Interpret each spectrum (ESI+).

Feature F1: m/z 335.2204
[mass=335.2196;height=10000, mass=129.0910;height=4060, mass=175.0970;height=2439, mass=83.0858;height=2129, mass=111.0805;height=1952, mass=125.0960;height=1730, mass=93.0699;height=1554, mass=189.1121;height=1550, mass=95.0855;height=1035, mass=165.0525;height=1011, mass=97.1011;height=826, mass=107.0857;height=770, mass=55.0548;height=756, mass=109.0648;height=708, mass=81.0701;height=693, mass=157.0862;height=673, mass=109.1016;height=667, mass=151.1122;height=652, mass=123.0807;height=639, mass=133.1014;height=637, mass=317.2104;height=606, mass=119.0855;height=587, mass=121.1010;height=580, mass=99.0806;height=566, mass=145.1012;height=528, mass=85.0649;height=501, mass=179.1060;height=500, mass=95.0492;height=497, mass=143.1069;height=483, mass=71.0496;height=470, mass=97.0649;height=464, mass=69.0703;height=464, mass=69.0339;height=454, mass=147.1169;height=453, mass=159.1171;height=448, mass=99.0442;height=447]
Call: No confident match or formula. tR 4.1 min.

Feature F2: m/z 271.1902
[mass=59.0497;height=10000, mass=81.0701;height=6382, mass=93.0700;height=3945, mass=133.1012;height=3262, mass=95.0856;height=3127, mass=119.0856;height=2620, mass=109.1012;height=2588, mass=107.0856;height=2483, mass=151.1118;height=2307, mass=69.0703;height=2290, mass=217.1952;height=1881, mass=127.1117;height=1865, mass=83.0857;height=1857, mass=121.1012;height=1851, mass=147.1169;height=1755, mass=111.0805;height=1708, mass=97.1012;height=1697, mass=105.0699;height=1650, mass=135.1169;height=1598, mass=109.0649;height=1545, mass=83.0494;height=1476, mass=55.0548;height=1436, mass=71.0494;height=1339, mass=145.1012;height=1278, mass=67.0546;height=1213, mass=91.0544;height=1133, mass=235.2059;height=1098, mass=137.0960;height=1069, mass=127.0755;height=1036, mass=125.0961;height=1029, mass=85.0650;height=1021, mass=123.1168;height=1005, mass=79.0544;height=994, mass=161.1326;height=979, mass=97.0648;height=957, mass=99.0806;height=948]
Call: Likely formula C15H26O4 ([M+H]+, ion C15H27O4+). Confidence 0.91. tR 4.1 min.
Fragment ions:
m/z 161.1326 C12H17+
m/z 151.1118 C10H15O+
m/z 147.1169 C11H15+
m/z 145.1012 C11H13+
m/z 137.0960 C9H13O+
m/z 135.1169 C10H15+
m/z 127.1117 C8H15O+
m/z 127.0755 C7H11O2+
m/z 123.1168 C9H15+
m/z 119.0856 C9H11+
m/z 111.0805 C7H11O+
m/z 109.1012 C8H13+
m/z 109.0649 C7H9O+
m/z 107.0856 C8H11+
m/z 105.0699 C8H9+
m/z 99.0806 C6H11O+
m/z 97.1012 C7H13+
m/z 97.0648 C6H9O+
m/z 95.0856 C7H11+
m/z 93.0700 C7H9+
m/z 91.0544 C7H7+
m/z 85.0650 C5H9O+
m/z 83.0857 C6H11+
m/z 83.0494 C5H7O+
m/z 81.0701 C6H9+
m/z 79.0544 C6H7+
m/z 71.0494 C4H7O+
m/z 69.0703 C5H9+
m/z 67.0546 C5H7+
m/z 59.0497 C3H7O+
m/z 55.0548 C4H7+

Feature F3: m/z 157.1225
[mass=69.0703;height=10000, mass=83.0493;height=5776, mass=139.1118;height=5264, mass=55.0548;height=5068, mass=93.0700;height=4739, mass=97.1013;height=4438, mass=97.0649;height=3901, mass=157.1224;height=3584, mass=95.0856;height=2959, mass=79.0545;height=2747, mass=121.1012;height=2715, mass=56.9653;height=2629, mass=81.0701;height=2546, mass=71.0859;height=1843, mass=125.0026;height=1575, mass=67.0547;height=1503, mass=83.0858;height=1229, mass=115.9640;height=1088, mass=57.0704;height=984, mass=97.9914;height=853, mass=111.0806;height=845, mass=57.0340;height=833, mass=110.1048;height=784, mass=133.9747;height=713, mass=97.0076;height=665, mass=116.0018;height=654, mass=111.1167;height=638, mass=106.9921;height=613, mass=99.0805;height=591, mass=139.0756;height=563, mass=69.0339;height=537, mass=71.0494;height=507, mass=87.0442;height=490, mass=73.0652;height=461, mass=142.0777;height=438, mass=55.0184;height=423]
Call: Likely formula C9H16O2 ([M+H]+, ion C9H17O2+). Class: Lactones. Confidence 0.93. tR 4.1 min.
Fragment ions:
m/z 157.1224 C9H17O2+ (precursor)
m/z 139.1118 C9H15O+ loss of H2O
m/z 111.1167 C8H15+ loss of CH2O2
m/z 111.0806 C7H11O+ loss of C2H6O
m/z 99.0805 C6H11O+ loss of C3H6O
m/z 97.1013 C7H13+ loss of C2H4O2
m/z 97.0649 C6H9O+ loss of C3H8O
m/z 95.0856 C7H11+ loss of C2H6O2
m/z 93.0700 C7H9+ loss of C2H8O2
m/z 87.0442 C4H7O2+ loss of C5H10
m/z 83.0858 C6H11+ loss of C3H6O2
m/z 83.0493 C5H7O+ loss of C4H10O
m/z 81.0701 C6H9+ loss of C3H8O2
m/z 79.0545 C6H7+ loss of C3H10O2
m/z 73.0652 C4H9O+ loss of C5H8O
m/z 71.0859 C5H11+ loss of C4H6O2
m/z 71.0494 C4H7O+ loss of C5H10O
m/z 69.0703 C5H9+ loss of C4H8O2
m/z 69.0339 C4H5O+ loss of C5H12O
m/z 67.0547 C5H7+ loss of C4H10O2
m/z 57.0704 C4H9+
m/z 57.0340 C3H5O+
m/z 55.0548 C4H7+
m/z 55.0184 C3H3O+
Structure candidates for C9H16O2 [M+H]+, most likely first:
0.07 Hept-trans-2-en-1-yl acetate, CCCCC=CCOC(C)=O
0.06 hex-2-en-1-yl propanoate, CCCC=CCOC(=O)CC
0.04 Delta-nonalactone, CCCCC1CCCC(=O)O1
0.03 Allyl hexanoate, C=CCOC(=O)CCCCC
0.80 not listed

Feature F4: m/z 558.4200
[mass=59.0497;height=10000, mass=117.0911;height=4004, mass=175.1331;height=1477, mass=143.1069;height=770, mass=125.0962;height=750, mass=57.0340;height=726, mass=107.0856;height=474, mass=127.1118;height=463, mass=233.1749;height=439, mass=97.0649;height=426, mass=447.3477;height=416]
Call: C27H56O10, seen as [M+NH4]+; assigned to PPG (9), CC(O)COC(C)COC(C)COC(C)COC(C)COC(C)COC(C)COC(C)COC(C)CO. Class: Organooxygen compounds. Confidence 0.91. tR 4.1 min.
Fragment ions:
m/z 233.1749 C12H25O4+
m/z 175.1331 C9H19O3+
m/z 143.1069 C8H15O2+
m/z 127.1118 C8H15O+
m/z 117.0911 C6H13O2+
m/z 107.0856 C8H11+
m/z 97.0649 C6H9O+
m/z 59.0497 C3H7O+
m/z 57.0340 C3H5O+
Structure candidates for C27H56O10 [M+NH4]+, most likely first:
0.91 PPG (9), CC(O)COC(C)COC(C)COC(C)COC(C)COC(C)COC(C)COC(C)COC(C)CO
0.09 not listed

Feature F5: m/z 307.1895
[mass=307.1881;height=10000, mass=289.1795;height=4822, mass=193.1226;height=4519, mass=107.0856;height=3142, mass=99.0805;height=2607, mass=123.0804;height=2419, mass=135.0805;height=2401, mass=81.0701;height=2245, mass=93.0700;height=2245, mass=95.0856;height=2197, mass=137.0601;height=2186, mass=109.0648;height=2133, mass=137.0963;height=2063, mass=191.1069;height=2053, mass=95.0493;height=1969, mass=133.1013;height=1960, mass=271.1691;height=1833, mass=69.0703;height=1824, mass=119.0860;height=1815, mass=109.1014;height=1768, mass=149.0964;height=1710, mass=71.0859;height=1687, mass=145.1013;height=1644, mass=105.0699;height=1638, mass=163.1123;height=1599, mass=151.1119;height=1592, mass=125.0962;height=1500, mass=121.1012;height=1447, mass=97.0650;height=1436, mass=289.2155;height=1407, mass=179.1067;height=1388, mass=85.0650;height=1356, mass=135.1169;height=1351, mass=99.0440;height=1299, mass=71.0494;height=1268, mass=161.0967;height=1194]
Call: No annotation. tR 4.1 min.

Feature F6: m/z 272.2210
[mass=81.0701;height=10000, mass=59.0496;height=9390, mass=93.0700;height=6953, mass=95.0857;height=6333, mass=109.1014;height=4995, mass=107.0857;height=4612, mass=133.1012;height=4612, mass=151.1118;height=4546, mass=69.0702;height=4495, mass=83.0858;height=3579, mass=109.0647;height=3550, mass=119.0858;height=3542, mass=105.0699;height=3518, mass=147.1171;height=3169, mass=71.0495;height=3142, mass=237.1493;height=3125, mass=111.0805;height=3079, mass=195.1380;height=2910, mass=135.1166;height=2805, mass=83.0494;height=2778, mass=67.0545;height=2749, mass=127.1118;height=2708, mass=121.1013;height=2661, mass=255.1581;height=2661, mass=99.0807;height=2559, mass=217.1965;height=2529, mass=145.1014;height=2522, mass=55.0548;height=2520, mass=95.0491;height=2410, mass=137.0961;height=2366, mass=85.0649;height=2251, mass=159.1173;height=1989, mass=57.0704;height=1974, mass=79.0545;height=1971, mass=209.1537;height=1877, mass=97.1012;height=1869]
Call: Likely formula C15H26O3 ([M+NH4]+, ion C15H30NO3+). Confidence 0.80. tR 4.2 min.
Fragment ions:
m/z 209.1537 C13H21O2+ loss of C2H9NO
m/z 195.1380 C12H19O2+ loss of C3H11NO
m/z 159.1173 C12H15+
m/z 147.1171 C11H15+
m/z 145.1014 C11H13+
m/z 137.0961 C9H13O+
m/z 135.1166 C10H15+
m/z 127.1118 C8H15O+
m/z 119.0858 C9H11+
m/z 111.0805 C7H11O+
m/z 109.1014 C8H13+
m/z 109.0647 C7H9O+
m/z 107.0857 C8H11+
m/z 105.0699 C8H9+
m/z 99.0807 C6H11O+
m/z 97.1012 C7H13+
m/z 95.0857 C7H11+
m/z 95.0491 C6H7O+
m/z 93.0700 C7H9+
m/z 85.0649 C5H9O+
m/z 83.0858 C6H11+
m/z 83.0494 C5H7O+
m/z 81.0701 C6H9+
m/z 79.0545 C6H7+
m/z 71.0495 C4H7O+
m/z 69.0702 C5H9+
m/z 67.0545 C5H7+
m/z 59.0496 C3H7O+
m/z 57.0704 C4H9+
m/z 55.0548 C4H7+

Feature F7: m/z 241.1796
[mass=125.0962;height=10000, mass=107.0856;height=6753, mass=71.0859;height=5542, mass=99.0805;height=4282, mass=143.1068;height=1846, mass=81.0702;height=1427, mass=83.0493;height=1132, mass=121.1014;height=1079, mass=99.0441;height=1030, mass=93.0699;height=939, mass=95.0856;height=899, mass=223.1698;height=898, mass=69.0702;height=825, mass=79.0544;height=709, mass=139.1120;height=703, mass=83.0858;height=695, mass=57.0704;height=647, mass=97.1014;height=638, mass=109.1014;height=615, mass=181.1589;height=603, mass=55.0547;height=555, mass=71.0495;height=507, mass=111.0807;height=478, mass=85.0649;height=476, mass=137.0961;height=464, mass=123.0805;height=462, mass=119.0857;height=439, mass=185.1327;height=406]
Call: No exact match. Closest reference: FA 18:3;O ([M+H]+ 295.2268), shifted by -54.0470 (-C4H6). Formula C14H24O3, [M+H]+. The formula is firmer than the structure. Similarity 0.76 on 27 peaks. tR 4.2 min.
Fragment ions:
m/z 223.1698 C14H23O2+ loss of H2O
m/z 137.0961 C9H13O+
m/z 119.0857 C9H11+
m/z 109.1014 C8H13+
m/z 107.0856 C8H11+
m/z 99.0805 C6H11O+
m/z 97.1014 C7H13+
m/z 95.0856 C7H11+
m/z 93.0699 C7H9+
m/z 83.0858 C6H11+
m/z 83.0493 C5H7O+
m/z 81.0702 C6H9+
m/z 79.0544 C6H7+
m/z 71.0859 C5H11+
m/z 69.0702 C5H9+
m/z 55.0547 C4H7+

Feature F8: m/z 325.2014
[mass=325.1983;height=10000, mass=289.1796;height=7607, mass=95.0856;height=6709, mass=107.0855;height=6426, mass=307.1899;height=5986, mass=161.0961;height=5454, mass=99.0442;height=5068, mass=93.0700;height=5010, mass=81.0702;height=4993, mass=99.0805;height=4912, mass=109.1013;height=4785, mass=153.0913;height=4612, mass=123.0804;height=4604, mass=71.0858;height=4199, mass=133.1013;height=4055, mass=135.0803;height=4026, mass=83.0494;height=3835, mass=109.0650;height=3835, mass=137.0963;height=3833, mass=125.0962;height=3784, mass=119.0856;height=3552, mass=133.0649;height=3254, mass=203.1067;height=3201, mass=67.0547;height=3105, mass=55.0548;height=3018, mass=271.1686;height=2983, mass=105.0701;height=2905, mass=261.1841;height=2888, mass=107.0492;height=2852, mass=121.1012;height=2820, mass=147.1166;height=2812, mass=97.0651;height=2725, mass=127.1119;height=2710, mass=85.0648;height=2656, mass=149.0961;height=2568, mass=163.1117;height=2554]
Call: No annotation. tR 4.2 min.

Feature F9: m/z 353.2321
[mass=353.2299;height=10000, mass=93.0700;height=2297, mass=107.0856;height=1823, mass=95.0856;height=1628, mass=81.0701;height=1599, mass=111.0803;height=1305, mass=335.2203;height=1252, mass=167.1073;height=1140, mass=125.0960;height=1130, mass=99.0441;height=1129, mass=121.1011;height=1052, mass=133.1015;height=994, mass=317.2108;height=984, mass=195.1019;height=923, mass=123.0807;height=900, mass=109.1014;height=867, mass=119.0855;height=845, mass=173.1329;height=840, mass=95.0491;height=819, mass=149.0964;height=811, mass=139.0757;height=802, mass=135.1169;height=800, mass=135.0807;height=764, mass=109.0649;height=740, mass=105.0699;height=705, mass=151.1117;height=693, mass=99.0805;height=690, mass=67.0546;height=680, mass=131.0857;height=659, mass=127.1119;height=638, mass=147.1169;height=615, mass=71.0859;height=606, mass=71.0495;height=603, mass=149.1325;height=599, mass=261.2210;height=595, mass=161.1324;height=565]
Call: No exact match. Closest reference: FA 18:2;O3 ([M+H-H2O]+ 311.2217), shifted by +42.0106 (+C2H2O). Ion formula C20H33O5+. The formula is firmer than the structure. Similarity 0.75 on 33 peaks. tR 4.2 min.
Fragment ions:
m/z 353.2299 C20H33O5+ (precursor)
m/z 335.2203 C20H31O4+ loss of H2O
m/z 317.2108 C20H29O3+ loss of 2 H2O
m/z 173.1329 C13H17+
m/z 167.1073 C10H15O2+
m/z 161.1324 C12H17+
m/z 151.1117 C10H15O+
m/z 149.1325 C11H17+
m/z 149.0964 C10H13O+
m/z 147.1169 C11H15+
m/z 139.0757 C8H11O2+
m/z 135.1169 C10H15+
m/z 131.0857 C10H11+
m/z 119.0855 C9H11+
m/z 111.0803 C7H11O+
m/z 109.1014 C8H13+
m/z 109.0649 C7H9O+
m/z 107.0856 C8H11+
m/z 105.0699 C8H9+
m/z 95.0856 C7H11+
m/z 95.0491 C6H7O+
m/z 93.0700 C7H9+
m/z 81.0701 C6H9+
m/z 67.0546 C5H7+

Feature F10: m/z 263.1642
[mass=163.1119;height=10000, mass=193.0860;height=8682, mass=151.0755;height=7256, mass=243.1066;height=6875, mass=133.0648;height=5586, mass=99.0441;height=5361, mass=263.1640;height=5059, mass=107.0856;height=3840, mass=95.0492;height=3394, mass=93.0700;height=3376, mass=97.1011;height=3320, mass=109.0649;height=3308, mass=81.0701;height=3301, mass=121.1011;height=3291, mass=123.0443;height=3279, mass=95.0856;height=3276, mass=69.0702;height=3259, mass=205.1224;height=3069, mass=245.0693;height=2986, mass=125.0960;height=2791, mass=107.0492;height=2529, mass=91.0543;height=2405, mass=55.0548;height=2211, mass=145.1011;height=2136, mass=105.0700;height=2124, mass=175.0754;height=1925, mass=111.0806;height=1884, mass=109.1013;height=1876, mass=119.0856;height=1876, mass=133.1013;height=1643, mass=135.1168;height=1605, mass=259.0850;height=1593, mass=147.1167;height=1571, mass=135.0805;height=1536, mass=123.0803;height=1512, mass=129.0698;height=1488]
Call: Composition C16H23O3+; not identified further. Confidence 1.00. tR 4.2 min.
Fragment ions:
m/z 263.1640 C16H23O3+ (precursor)
m/z 205.1224 C13H17O2+ loss of C3H6O
m/z 193.0860 C11H13O3+ loss of C5H10
m/z 175.0754 C11H11O2+ loss of C5H12O
m/z 163.1119 C11H15O+
m/z 151.0755 C9H11O2+
m/z 147.1167 C11H15+
m/z 145.1011 C11H13+
m/z 135.1168 C10H15+
m/z 133.0648 C9H9O+
m/z 129.0698 C10H9+
m/z 123.0443 C7H7O2+
m/z 119.0856 C9H11+
m/z 111.0806 C7H11O+
m/z 109.1013 C8H13+
m/z 109.0649 C7H9O+
m/z 107.0856 C8H11+
m/z 107.0492 C7H7O+
m/z 105.0700 C8H9+
m/z 99.0441 C5H7O2+
m/z 97.1011 C7H13+
m/z 95.0856 C7H11+
m/z 95.0492 C6H7O+
m/z 93.0700 C7H9+
m/z 91.0543 C7H7+
m/z 81.0701 C6H9+
m/z 69.0702 C5H9+
m/z 55.0548 C4H7+

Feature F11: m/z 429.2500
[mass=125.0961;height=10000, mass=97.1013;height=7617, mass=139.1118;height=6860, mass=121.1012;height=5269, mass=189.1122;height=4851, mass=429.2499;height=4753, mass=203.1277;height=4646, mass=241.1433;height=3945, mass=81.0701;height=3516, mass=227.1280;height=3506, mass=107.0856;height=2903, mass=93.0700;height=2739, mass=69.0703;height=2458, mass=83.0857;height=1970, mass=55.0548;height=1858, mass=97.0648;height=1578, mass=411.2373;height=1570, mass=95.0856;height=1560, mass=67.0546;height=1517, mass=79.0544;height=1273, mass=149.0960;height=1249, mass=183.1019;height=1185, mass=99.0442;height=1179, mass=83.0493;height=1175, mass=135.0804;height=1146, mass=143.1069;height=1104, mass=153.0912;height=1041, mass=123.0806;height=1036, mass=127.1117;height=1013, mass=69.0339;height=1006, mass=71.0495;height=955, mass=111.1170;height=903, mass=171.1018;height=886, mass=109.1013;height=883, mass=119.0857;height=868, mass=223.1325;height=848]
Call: Composition C22H37O8+; not identified further. Confidence 0.98. tR 4.2 min.
Fragment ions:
m/z 429.2499 C22H37O8+ (precursor)
m/z 411.2373 C22H35O7+ loss of H2O
m/z 241.1433 C13H21O4+
m/z 227.1280 C12H19O4+
m/z 223.1325 C13H19O3+
m/z 203.1277 C10H19O4+
m/z 189.1122 C9H17O4+
m/z 183.1019 C10H15O3+
m/z 171.1018 C9H15O3+
m/z 153.0912 C9H13O2+
m/z 149.0960 C10H13O+
m/z 143.1069 C8H15O2+
m/z 139.1118 C9H15O+
m/z 127.1117 C8H15O+
m/z 119.0857 C9H11+
m/z 111.1170 C8H15+
m/z 109.1013 C8H13+
m/z 107.0856 C8H11+
m/z 99.0442 C5H7O2+
m/z 97.1013 C7H13+
m/z 97.0648 C6H9O+
m/z 95.0856 C7H11+
m/z 93.0700 C7H9+
m/z 83.0857 C6H11+
m/z 83.0493 C5H7O+
m/z 81.0701 C6H9+
m/z 79.0544 C6H7+
m/z 71.0495 C4H7O+
m/z 69.0703 C5H9+
m/z 69.0339 C4H5O+
m/z 67.0546 C5H7+
m/z 55.0548 C4H7+

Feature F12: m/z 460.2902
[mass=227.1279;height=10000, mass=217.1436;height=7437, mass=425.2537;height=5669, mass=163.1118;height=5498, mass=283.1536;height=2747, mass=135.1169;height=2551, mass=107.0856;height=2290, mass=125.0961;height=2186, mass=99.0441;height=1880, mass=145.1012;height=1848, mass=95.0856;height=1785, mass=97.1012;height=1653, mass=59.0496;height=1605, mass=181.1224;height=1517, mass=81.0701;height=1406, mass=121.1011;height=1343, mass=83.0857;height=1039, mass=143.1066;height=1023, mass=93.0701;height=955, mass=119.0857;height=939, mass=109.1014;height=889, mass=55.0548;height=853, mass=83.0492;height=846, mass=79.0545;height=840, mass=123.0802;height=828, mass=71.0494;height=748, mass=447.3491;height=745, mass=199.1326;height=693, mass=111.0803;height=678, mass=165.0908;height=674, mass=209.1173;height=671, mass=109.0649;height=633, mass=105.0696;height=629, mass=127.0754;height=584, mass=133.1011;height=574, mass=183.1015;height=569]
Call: Likely formula C23H38O8 ([M+NH4]+, ion C23H42NO8+). Confidence 0.99. tR 4.2 min.
Fragment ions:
m/z 425.2537 C23H37O7+ loss of H2O + NH3
m/z 283.1536 C15H23O5+
m/z 227.1279 C12H19O4+
m/z 217.1436 C11H21O4+
m/z 209.1173 C12H17O3+
m/z 199.1326 C11H19O3+
m/z 183.1015 C10H15O3+
m/z 181.1224 C11H17O2+
m/z 165.0908 C10H13O2+
m/z 163.1118 C11H15O+
m/z 145.1012 C11H13+
m/z 143.1066 C8H15O2+
m/z 135.1169 C10H15+
m/z 127.0754 C7H11O2+
m/z 119.0857 C9H11+
m/z 111.0803 C7H11O+
m/z 109.1014 C8H13+
m/z 109.0649 C7H9O+
m/z 107.0856 C8H11+
m/z 105.0696 C8H9+
m/z 99.0441 C5H7O2+
m/z 97.1012 C7H13+
m/z 95.0856 C7H11+
m/z 93.0701 C7H9+
m/z 83.0857 C6H11+
m/z 83.0492 C5H7O+
m/z 81.0701 C6H9+
m/z 79.0545 C6H7+
m/z 71.0494 C4H7O+
m/z 59.0496 C3H7O+
m/z 55.0548 C4H7+

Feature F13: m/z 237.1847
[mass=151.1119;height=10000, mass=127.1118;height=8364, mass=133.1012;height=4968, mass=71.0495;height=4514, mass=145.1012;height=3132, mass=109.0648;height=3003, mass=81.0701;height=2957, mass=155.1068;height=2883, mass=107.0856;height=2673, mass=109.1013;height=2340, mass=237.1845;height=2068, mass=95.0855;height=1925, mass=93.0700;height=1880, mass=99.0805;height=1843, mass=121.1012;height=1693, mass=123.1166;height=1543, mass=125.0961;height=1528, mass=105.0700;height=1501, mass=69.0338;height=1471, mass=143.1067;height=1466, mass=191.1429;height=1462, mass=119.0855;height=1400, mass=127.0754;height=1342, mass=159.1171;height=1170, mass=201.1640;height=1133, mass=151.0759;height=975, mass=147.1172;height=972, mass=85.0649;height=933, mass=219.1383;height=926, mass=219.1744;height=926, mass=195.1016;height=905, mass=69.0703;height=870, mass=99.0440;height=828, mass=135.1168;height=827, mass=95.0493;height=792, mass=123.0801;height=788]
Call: Composition C15H25O2+; not identified further. Confidence 1.00. tR 4.3 min.
Fragment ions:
m/z 237.1845 C15H25O2+ (precursor)
m/z 219.1744 C15H23O+ loss of H2O
m/z 201.1640 C15H21+ loss of 2 H2O
m/z 191.1429 C13H19O+ loss of C2H6O
m/z 159.1171 C12H15+ loss of C3H10O2
m/z 155.1068 C9H15O2+ loss of C6H10
m/z 151.1119 C10H15O+ loss of C5H10O
m/z 151.0759 C9H11O2+ loss of C6H14
m/z 147.1172 C11H15+ loss of C4H10O2
m/z 143.1067 C8H15O2+ loss of C7H10
m/z 135.1168 C10H15+
m/z 127.1118 C8H15O+
m/z 127.0754 C7H11O2+
m/z 123.1166 C9H15+
m/z 119.0855 C9H11+
m/z 109.1013 C8H13+
m/z 109.0648 C7H9O+
m/z 107.0856 C8H11+
m/z 105.0700 C8H9+
m/z 99.0805 C6H11O+
m/z 99.0440 C5H7O2+
m/z 95.0855 C7H11+
m/z 95.0493 C6H7O+
m/z 93.0700 C7H9+
m/z 85.0649 C5H9O+
m/z 81.0701 C6H9+
m/z 71.0495 C4H7O+
m/z 69.0703 C5H9+
m/z 69.0338 C4H5O+

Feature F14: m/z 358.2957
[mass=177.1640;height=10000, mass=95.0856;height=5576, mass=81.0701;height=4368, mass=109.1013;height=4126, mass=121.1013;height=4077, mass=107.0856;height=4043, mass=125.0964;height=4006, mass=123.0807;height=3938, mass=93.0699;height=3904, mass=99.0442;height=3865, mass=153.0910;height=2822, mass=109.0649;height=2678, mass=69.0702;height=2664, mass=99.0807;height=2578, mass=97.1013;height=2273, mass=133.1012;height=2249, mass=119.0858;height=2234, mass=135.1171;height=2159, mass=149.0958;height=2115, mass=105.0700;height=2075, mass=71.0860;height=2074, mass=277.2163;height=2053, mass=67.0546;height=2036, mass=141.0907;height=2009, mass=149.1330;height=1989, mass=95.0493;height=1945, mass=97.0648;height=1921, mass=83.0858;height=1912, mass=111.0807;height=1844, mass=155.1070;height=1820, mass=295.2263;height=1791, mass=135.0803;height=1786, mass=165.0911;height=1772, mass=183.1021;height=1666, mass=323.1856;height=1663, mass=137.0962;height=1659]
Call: Best ion formula, uncertain: C20H40NO4+. Confidence 0.78. tR 4.3 min.
Fragment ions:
m/z 295.2263 C18H31O3+ loss of C2H9NO
m/z 277.2163 C18H29O2+ loss of C2H11NO2
m/z 183.1021 C10H15O3+
m/z 177.1640 C13H21+
m/z 165.0911 C10H13O2+
m/z 155.1070 C9H15O2+
m/z 153.0910 C9H13O2+
m/z 149.1330 C11H17+
m/z 149.0958 C10H13O+
m/z 141.0907 C8H13O2+
m/z 137.0962 C9H13O+
m/z 135.1171 C10H15+
m/z 119.0858 C9H11+
m/z 111.0807 C7H11O+
m/z 109.1013 C8H13+
m/z 109.0649 C7H9O+
m/z 107.0856 C8H11+
m/z 105.0700 C8H9+
m/z 99.0807 C6H11O+
m/z 99.0442 C5H7O2+
m/z 97.1013 C7H13+
m/z 97.0648 C6H9O+
m/z 95.0856 C7H11+
m/z 95.0493 C6H7O+
m/z 93.0699 C7H9+
m/z 83.0858 C6H11+
m/z 81.0701 C6H9+
m/z 71.0860 C5H11+
m/z 69.0702 C5H9+
m/z 67.0546 C5H7+

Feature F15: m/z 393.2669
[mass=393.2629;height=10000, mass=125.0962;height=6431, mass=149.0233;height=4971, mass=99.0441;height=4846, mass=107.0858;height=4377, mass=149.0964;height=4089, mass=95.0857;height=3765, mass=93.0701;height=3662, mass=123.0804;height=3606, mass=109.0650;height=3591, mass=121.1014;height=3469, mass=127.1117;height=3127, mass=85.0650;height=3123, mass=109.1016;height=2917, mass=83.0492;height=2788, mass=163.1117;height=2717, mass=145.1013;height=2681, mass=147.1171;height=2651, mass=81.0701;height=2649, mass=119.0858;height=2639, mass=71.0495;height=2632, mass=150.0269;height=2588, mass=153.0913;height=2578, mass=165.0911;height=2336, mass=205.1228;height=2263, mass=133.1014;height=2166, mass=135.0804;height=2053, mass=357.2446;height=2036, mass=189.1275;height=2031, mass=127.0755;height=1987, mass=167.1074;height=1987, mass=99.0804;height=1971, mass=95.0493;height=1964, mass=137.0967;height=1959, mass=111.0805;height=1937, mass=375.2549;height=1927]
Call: Unassigned. tR 4.3 min.

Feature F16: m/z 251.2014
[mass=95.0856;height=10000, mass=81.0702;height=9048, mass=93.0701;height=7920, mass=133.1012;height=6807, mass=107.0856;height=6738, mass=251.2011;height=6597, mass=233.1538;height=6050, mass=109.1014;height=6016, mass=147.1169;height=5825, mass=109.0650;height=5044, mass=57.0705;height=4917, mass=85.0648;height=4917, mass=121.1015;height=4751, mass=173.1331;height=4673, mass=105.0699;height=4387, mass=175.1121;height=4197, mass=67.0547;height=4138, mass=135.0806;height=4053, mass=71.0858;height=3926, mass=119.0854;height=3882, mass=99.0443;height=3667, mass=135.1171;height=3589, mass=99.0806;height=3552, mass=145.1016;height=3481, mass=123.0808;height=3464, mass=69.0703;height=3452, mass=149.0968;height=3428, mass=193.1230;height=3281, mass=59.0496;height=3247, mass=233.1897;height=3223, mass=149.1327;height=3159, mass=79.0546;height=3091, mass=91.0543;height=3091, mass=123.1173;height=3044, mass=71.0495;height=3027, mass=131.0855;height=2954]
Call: Likely formula C16H26O2 ([M+H]+, ion C16H27O2+). Confidence 0.82. tR 4.3 min.
Fragment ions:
m/z 251.2011 C16H27O2+ (precursor)
m/z 233.1897 C16H25O+ loss of H2O
m/z 193.1230 C12H17O2+ loss of C4H10
m/z 173.1331 C13H17+ loss of C3H10O2
m/z 149.1327 C11H17+
m/z 149.0968 C10H13O+
m/z 147.1169 C11H15+
m/z 135.1171 C10H15+
m/z 131.0855 C10H11+
m/z 123.1173 C9H15+
m/z 119.0854 C9H11+
m/z 109.1014 C8H13+
m/z 109.0650 C7H9O+
m/z 107.0856 C8H11+
m/z 105.0699 C8H9+
m/z 99.0806 C6H11O+
m/z 99.0443 C5H7O2+
m/z 95.0856 C7H11+
m/z 93.0701 C7H9+
m/z 91.0543 C7H7+
m/z 85.0648 C5H9O+
m/z 81.0702 C6H9+
m/z 79.0546 C6H7+
m/z 71.0858 C5H11+
m/z 71.0495 C4H7O+
m/z 69.0703 C5H9+
m/z 67.0547 C5H7+
m/z 59.0496 C3H7O+
m/z 57.0705 C4H9+

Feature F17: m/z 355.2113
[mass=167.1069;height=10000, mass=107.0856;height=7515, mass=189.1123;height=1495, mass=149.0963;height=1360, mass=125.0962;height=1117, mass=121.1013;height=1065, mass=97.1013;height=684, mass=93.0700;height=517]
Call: Likely formula C19H30O6 ([M+H]+, ion C19H31O6+). Confidence 0.90. tR 4.3 min.
Fragment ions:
m/z 189.1123 C9H17O4+
m/z 167.1069 C10H15O2+
m/z 149.0963 C10H13O+
m/z 107.0856 C8H11+
m/z 97.1013 C7H13+
m/z 93.0700 C7H9+

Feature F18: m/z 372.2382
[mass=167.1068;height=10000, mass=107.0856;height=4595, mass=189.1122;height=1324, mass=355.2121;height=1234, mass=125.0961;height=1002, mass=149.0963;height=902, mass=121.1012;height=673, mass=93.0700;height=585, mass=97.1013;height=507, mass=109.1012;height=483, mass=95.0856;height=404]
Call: Likely formula C19H30O6 ([M+NH4]+, ion C19H34NO6+). Confidence 0.93. tR 4.3 min.
Fragment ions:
m/z 355.2121 C19H31O6+ loss of NH3
m/z 189.1122 C9H17O4+
m/z 167.1068 C10H15O2+
m/z 149.0963 C10H13O+
m/z 109.1012 C8H13+
m/z 107.0856 C8H11+
m/z 97.1013 C7H13+
m/z 95.0856 C7H11+
m/z 93.0700 C7H9+

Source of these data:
Species: Homo sapiens
Instrument: Q Exactive
Method: C18 positive ESI, Q Exactive
Extract: ethanol-water (9:1)
Material: oral cavity
Clinical group: healthy
Title: Amerindians UrbanizationGradient
Tags: feces, urine, skin, urban
